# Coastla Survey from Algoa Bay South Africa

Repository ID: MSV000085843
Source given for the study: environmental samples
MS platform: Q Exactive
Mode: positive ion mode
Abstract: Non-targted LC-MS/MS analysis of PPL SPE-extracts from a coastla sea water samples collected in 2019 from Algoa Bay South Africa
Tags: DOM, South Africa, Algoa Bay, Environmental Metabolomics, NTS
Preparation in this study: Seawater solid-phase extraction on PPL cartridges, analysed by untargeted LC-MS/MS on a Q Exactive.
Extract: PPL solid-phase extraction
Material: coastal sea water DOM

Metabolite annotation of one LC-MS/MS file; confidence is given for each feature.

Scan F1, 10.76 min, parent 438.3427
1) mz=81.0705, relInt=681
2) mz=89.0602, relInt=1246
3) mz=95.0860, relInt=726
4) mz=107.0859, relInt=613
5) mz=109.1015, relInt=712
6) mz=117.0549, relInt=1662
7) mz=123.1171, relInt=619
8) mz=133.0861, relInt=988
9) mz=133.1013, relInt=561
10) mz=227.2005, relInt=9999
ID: C22H48NO7+; most likely C22H44O7 as [M+NH4]+. No structure assigned. Estimated probability 0.95.
Peak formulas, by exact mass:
227.2005 C14H27O2+
123.1171 C9H15+
117.0549 C5H9O3+
109.1015 C8H13+
107.0859 C8H11+
95.0860 C7H11+
89.0602 C4H9O2+
81.0705 C6H9+
Possible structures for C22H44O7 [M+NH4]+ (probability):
CCCCCCCCCCCC(=O)OCCOCCOCCOCCOCCO 44%
none of these 56%

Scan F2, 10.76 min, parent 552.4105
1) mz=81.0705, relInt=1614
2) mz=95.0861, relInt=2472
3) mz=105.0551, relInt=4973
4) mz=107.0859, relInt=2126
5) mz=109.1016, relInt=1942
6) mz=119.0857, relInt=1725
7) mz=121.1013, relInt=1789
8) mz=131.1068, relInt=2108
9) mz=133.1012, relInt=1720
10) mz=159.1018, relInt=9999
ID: The ion is C28H58NO9+. This ion alone may not settle the call. Estimated probability 0.94.
Peak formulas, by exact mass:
159.1018 C8H15O3+
131.1068 C7H15O2+
119.0857 C9H11+
109.1016 C8H13+
107.0859 C8H11+
105.0551 C4H9O3+
95.0861 C7H11+
81.0705 C6H9+

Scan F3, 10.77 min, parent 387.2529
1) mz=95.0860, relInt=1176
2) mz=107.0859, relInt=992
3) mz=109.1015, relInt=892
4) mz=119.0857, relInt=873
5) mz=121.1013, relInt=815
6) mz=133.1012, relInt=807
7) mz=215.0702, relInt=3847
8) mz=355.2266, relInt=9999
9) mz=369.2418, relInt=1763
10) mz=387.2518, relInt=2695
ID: The ion is C24H35O4+. Estimated probability 1.00.
Peak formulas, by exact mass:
387.2518 C24H35O4+ precursor
369.2418 C24H33O3+ (H2O lost)
355.2266 C23H31O3+ (CH4O lost)
215.0702 C13H11O3+
119.0857 C9H11+
109.1015 C8H13+
107.0859 C8H11+
95.0860 C7H11+

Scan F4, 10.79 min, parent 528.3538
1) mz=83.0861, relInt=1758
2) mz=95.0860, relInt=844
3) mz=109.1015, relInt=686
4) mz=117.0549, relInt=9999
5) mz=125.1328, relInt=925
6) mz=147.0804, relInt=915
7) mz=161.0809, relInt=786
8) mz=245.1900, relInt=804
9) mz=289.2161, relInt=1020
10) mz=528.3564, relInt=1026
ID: C28H50NO8+; most likely C28H46O8 as [M+NH4]+. No structure assigned. Estimated probability 0.95.
Peak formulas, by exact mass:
528.3564 C28H50NO8+ precursor
289.2161 C19H29O2+
245.1900 C17H25O+
161.0809 C7H13O4+
147.0804 C10H11O+
125.1328 C9H17+
117.0549 C5H9O3+
109.1015 C8H13+
95.0860 C7H11+
83.0861 C6H11+

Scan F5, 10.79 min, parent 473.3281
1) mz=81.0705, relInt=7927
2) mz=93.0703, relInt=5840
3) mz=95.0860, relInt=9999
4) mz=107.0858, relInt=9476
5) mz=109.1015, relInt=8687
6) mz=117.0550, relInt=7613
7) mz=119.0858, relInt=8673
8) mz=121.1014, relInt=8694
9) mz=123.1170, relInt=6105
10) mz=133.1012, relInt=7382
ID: The ion is C29H45O5+. Estimated probability 1.00.
Peak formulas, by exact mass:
123.1170 C9H15+
119.0858 C9H11+
117.0550 C5H9O3+
109.1015 C8H13+
107.0858 C8H11+
95.0860 C7H11+
93.0703 C7H9+
81.0705 C6H9+

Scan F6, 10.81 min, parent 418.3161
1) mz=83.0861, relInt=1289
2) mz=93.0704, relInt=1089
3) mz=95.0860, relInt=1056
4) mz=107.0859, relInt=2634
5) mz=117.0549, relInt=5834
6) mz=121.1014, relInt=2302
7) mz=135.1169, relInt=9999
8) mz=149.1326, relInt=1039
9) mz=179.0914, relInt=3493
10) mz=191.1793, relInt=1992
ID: C22H44NO6+; most likely C22H40O6 as [M+NH4]+. No structure assigned. Estimated probability 0.97.
Peak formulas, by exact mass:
191.1793 C14H23+
179.0914 C7H15O5+
149.1326 C11H17+
135.1169 C10H15+
117.0549 C5H9O3+
107.0859 C8H11+
95.0860 C7H11+
93.0704 C7H9+
83.0861 C6H11+

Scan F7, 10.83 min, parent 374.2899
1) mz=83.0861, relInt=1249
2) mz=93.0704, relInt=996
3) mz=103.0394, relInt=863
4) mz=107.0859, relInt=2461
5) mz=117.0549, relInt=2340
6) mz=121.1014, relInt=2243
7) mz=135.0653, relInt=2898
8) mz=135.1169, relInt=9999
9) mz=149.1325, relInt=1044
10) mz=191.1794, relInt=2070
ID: C20H40NO5+; most likely C20H36O5 as [M+NH4]+. No structure assigned. Estimated probability 0.98.
Peak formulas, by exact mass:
191.1794 C14H23+
149.1325 C11H17+
135.1169 C10H15+
117.0549 C5H9O3+
107.0859 C8H11+
103.0394 C4H7O3+
93.0704 C7H9+
83.0861 C6H11+

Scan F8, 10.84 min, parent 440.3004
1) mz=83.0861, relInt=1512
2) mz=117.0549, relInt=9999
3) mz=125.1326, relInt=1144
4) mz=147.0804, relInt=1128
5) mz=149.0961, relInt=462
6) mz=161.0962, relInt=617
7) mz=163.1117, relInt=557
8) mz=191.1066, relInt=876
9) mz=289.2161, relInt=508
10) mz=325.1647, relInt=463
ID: C24H42NO6+; most likely C24H38O6 as [M+NH4]+. No structure assigned. Estimated probability 0.97.
Peak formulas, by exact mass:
325.1647 C17H25O6+
289.2161 C19H29O2+
191.1066 C12H15O2+
163.1117 C11H15O+
161.0962 C11H13O+
149.0961 C10H13O+
147.0804 C10H11O+
125.1326 C9H17+
117.0549 C5H9O3+
83.0861 C6H11+
